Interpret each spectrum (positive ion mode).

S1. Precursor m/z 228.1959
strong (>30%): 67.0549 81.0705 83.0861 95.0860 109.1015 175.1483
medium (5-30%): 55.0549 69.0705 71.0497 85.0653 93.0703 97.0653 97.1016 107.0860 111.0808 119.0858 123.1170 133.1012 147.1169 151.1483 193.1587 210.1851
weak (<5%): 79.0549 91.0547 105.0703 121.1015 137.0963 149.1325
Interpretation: Ion formula C13H26NO2+; adduct and structure open. Class: Fatty Acyls. (p = 1.00). Retention 455 s.
Peak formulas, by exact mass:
- 210.1851 C13H24NO+ (H2O lost)
- 193.1587 C13H21O+ (H2O + NH3 lost)
- 175.1483 C13H19+ (2 H2O + NH3 lost)
- 151.1483 C11H19+ (C2H7NO2 lost)
- 149.1325 C11H17+ (C2H9NO2 lost)
- 147.1169 C11H15+ (C2H11NO2 lost)
- 133.1012 C10H13+ (C3H13NO2 lost)
- 123.1170 C9H15+
- 119.0858 C9H11+
- 111.0808 C7H11O+
- 109.1015 C8H13+
- 107.0860 C8H11+
- 105.0703 C8H9+
- 97.1016 C7H13+
- 97.0653 C6H9O+
- 95.0860 C7H11+
- 93.0703 C7H9+
- 85.0653 C5H9O+
- 83.0861 C6H11+
- 81.0705 C6H9+
- 71.0497 C4H7O+
- 69.0705 C5H9+
- 67.0549 C5H7+
- 55.0549 C4H7+

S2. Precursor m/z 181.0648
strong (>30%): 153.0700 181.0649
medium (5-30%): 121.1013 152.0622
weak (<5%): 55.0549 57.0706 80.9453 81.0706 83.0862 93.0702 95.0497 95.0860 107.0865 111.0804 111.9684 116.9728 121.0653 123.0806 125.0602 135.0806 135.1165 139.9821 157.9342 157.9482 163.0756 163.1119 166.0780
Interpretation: Ion formula C13H9O+; adduct and structure open. (p = 1.00). Retention 458 s.
Candidates, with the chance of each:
- Fluorenone, O=C1c2ccccc2-c2ccccc21 as [M+H]+ (0.30)
- 2-phenylbenzoic acid, O=C(O)c1ccccc1-c1ccccc1 as [M+H-H2O]+ (0.03)
- something else (0.67)
Peak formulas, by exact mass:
- 181.0649 C13H9O+ (precursor)
- 153.0700 C12H9+ (CO lost)
- 152.0622 C12H8+•

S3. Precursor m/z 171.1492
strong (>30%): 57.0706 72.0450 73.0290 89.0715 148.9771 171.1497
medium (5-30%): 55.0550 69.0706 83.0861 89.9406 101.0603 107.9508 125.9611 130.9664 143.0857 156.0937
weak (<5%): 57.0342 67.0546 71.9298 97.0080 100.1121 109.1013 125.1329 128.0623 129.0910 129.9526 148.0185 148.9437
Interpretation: Likely formula C9H18N2O ([M+H]+, ion C9H19N2O+). (p = 0.93). Retention 464 s.
Candidates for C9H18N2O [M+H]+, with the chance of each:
- 3-Cyclohexyl-1,1-dimethylurea, CN(C)C(=O)NC1CCCCC1 (0.26)
- something else (0.74)
Peak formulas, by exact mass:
- 171.1497 C9H19N2O+ (precursor)
- 89.0715 C3H9N2O+ (C6H10 lost)
- 83.0861 C6H11+ (C3H8N2O lost)
- 72.0450 C3H6NO+ (C6H13N lost)
- 69.0706 C5H9+
- 57.0706 C4H9+
- 55.0550 C4H7+

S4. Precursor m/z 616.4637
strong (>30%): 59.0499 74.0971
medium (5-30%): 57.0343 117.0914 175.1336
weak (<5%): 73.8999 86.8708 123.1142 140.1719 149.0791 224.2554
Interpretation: Ion formula C30H66NO11+; adduct and structure open. Class: Organooxygen compounds. (p = 0.97). Retention 503 s.
Peak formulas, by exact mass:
- 175.1336 C9H19O3+
- 117.0914 C6H13O2+
- 59.0499 C3H7O+
- 57.0343 C3H5O+

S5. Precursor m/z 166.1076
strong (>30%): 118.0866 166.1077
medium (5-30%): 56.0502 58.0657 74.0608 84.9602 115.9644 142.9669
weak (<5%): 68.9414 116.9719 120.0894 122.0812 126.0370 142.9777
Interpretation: Ion formula C6H16NO4+; adduct and structure open. (p = 0.93). Retention 503 s.
Candidates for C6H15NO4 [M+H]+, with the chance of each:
- 2-hydroxy-N,N-bis(2-hydroxyethyl)ethanamine oxide, [O-][N+](CCO)(CCO)CCO (0.48)
- something else (0.52)
Peak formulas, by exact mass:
- 166.1077 C6H16NO4+ (precursor)
- 122.0812 C4H12NO3+ (C2H4O lost)
- 118.0866 C5H12NO2+ (CH4O2 lost)
- 74.0608 C3H8NO+ (C3H8O3 lost)
- 58.0657 C3H8N+
- 56.0502 C3H6N+

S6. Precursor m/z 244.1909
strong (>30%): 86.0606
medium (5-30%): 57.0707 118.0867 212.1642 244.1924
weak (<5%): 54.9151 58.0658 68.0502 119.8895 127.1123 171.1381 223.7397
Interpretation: Likely formula C13H25NO3 ([M+H]+, ion C13H26NO3+). (p = 0.94). Retention 504 s.
Candidates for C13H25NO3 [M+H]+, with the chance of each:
- C9:0 GABA, CCCCCCCCC(=O)NCCCC(=O)O (in silico) (0.08)
- Val-C8:0, CCCCCCCC(=O)NC(C(=O)O)C(C)C (0.07)
- something else (0.85)
Peak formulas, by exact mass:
- 244.1924 C13H26NO3+ (precursor)
- 118.0867 C5H12NO2+
- 86.0606 C4H8NO+
- 57.0707 C4H9+

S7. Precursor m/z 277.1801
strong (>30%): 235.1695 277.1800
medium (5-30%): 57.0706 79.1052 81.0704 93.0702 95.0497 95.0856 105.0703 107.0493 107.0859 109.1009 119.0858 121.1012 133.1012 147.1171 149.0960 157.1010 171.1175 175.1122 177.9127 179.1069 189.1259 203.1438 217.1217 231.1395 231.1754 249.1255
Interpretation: Ion formula C17H25O3+; adduct and structure open. (p = 0.99). Retention 504 s.
Peak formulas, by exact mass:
- 277.1800 C17H25O3+ (precursor)
- 235.1695 C15H23O2+ (C2H2O lost)
- 231.1754 C16H23O+ (CH2O2 lost)
- 231.1395 C15H19O2+ (C2H6O lost)
- 203.1438 C14H19O+ (C3H6O2 lost)
- 179.1069 C11H15O2+ (C6H10O lost)
- 175.1122 C12H15O+
- 171.1175 C13H15+
- 157.1010 C12H13+
- 149.0960 C10H13O+
- 147.1171 C11H15+
- 133.1012 C10H13+
- 121.1012 C9H13+
- 119.0858 C9H11+
- 109.1009 C8H13+
- 107.0859 C8H11+
- 107.0493 C7H7O+
- 105.0703 C8H9+
- 95.0856 C7H11+
- 95.0497 C6H7O+
- 93.0702 C7H9+
- 81.0704 C6H9+
- 57.0706 C4H9+

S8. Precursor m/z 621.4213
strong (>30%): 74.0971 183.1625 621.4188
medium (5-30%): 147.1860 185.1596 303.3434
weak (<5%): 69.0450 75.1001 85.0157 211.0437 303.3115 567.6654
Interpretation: Unknown. Retention 504 s.

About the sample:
Source given for the study: environmental samples
Acquired on: Q Exactive HF
Preparation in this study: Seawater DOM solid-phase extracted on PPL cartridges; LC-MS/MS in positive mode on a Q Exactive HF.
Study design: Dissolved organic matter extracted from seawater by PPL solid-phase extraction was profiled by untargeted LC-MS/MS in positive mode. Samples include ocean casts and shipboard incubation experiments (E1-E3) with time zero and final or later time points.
Extract: PPL solid-phase extraction
Material: seawater dissolved organic matter
Method: LC-MS/MS positive mode, Q Exactive HF
Setting: incubation experiment E1
Study: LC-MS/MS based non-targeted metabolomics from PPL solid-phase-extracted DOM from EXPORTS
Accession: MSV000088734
